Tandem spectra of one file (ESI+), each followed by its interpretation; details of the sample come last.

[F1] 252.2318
252.2319 (100, C16H30NO+ (precursor)), 235.2055 (63, C16H27O+ (loss of NH3)), 220.1120 (13), 217.1950 (64, C16H25+ (loss of H2O + NH3)), 193.1950 (8, C14H25+ (loss of C2H5NO)), 161.1323 (7), 151.1481 (10, C11H19+), 147.1167 (8), 137.1324 (10, C10H17+), 135.1169 (7, C10H15+), 123.1167 (9, C9H15+), 121.1011 (7, C9H13+), 109.1010 (11, C8H13+), 95.0852 (13, C7H11+)
-> The ion is C16H30NO+. Class: Fatty Acyls. Retention 9.5 min.

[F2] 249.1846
249.1845 (100, C16H25O2+ (precursor)), 231.1742 (12, C16H23O+ (loss of H2O)), 231.1377 (4), 193.1225 (4, C12H17O2+ (loss of C4H8)), 179.1064 (26, C11H15O2+ (loss of C5H10)), 177.1272 (4, C12H17O+ (loss of C4H8O)), 175.1116 (15, C12H15O+ (loss of C4H10O)), 165.0907 (5, C10H13O2+ (loss of C6H12)), 163.1116 (4, C11H15O+ (loss of C5H10O)), 161.0959 (6, C11H13O+ (loss of C5H12O)), 151.0751 (17, C9H11O2+ (loss of C7H14)), 149.0959 (11, C10H13O+), 135.0803 (19, C9H11O+), 109.1009 (7, C8H13+)
-> Ion C16H25O2+, likely [M+H]+ of C16H24O2; structure open. Retention 9.7 min.

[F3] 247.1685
247.1687 (100, C16H23O2+ (precursor)), 229.1584 (13, C16H21O+ (loss of H2O)), 219.1741 (7, C15H23O+ (loss of CO)), 201.1271 (7, C14H17O+ (loss of C2H6O)), 191.1065 (42, C12H15O2+ (loss of C4H8)), 189.1272 (10, C13H17O+ (loss of C3H6O)), 177.0908 (6, C11H13O2+ (loss of C5H10)), 175.1116 (5, C12H15O+ (loss of C4H8O)), 163.1117 (12, C11H15O+ (loss of C5H8O)), 161.0959 (6, C11H13O+ (loss of C5H10O)), 149.0959 (7, C10H13O+ (loss of C6H10O)), 149.0596 (8, C9H9O2+ (loss of C7H14)), 147.0802 (6, C10H11O+), 135.0803 (8, C9H11O+)
-> Ion C16H23O2+, likely [M+H]+ of C16H22O2; structure open. Retention 10.2 min.

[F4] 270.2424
270.2426 (81, C16H32NO2+ (precursor)), 253.2160 (100, C16H29O2+ (loss of NH3)), 235.2055 (42, C16H27O+ (loss of H2O + NH3)), 225.2212 (48, C15H29O+ (loss of CH3NO)), 217.1951 (52, C16H25+ (loss of 2 H2O + NH3)), 207.2107 (19, C15H27+ (loss of CH5NO2)), 137.1323 (14, C10H17+), 123.1167 (14, C9H15+), 121.1011 (22, C9H13+), 111.1167 (20, C8H15+), 109.1009 (17, C8H13+), 99.0801 (22, C6H11O+), 97.1009 (25, C7H13+), 95.0852 (19, C7H11+)
-> The ion is C16H32NO2+. Retention 10.8 min.

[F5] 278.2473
278.2475 (100, C18H32NO+ (precursor)), 261.2211 (97, C18H29O+ (loss of NH3)), 243.2105 (43, C18H27+ (loss of H2O + NH3)), 187.1480 (7), 177.1637 (11, C13H21+), 173.1324 (9), 163.1480 (15, C12H19+), 149.1323 (13, C11H17+), 137.1324 (11, C10H17+), 135.1168 (10, C10H15+), 123.1167 (13, C9H15+), 121.1010 (9, C9H13+), 109.1009 (16, C8H13+), 95.0852 (17, C7H11+)
-> The ion is C18H32NO+. Retention 10.8 min.

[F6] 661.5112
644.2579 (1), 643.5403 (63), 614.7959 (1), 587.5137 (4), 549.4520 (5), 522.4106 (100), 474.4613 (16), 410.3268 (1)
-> Not annotated. Retention 11.0 min.

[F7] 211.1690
211.1692 (100, C13H23O2+ (precursor)), 193.1588 (3, C13H21O+ (loss of H2O)), 165.1636 (19, C12H21+ (loss of CH2O2)), 141.0910 (3, C8H13O2+ (loss of C5H10)), 137.0959 (2, C9H13O+ (loss of C4H10O)), 127.0753 (25, C7H11O2+ (loss of C6H12)), 123.1167 (7, C9H15+ (loss of C4H8O2)), 123.0804 (4, C8H11O+ (loss of C5H12O)), 113.0595 (2, C6H9O2+ (loss of C7H14)), 111.1167 (2, C8H15+), 109.1010 (14, C8H13+), 109.0646 (5, C7H9O+), 97.1009 (3, C7H13+), 95.0852 (6, C7H11+)
-> Ion C13H23O2+, likely [M+H]+ of C13H22O2; structure open. Retention 11.4 min.
Ranked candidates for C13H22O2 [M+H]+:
- 2-heptyl-3,4-dimethyl-2H-furan-5-one, CCCCCCCC1OC(=O)C(C)=C1C (17%)
- 5-methyl-3-(5-methylheptyl)furan-2(5H)-one, CCC(C)CCCCC1=CC(C)OC1=O (4%)
- 3-nonylideneoxolan-2-one, CCCCCCCCC=C1CCOC1=O (3%)
- none of these (76%)

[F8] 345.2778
345.2782 (100, C23H37O2+ (precursor)), 289.0971 (1), 219.1379 (2, C14H19O2+), 201.1271 (19, C14H17O+), 177.0912 (1), 173.0956 (2, C12H13O+), 149.0597 (1, C9H9O2+)
-> The ion is C23H37O2+. Retention 29.8 min.

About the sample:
Species: Homo sapiens
Instrument: LTQ Orbitrap Velos
Preparation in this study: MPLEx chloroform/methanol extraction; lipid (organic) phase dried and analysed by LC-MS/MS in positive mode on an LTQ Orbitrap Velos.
Material: Calu-3 2B4 cells
Method: lipidomics, positive mode
Treatment: mock infection
Time: 7 hours
Project: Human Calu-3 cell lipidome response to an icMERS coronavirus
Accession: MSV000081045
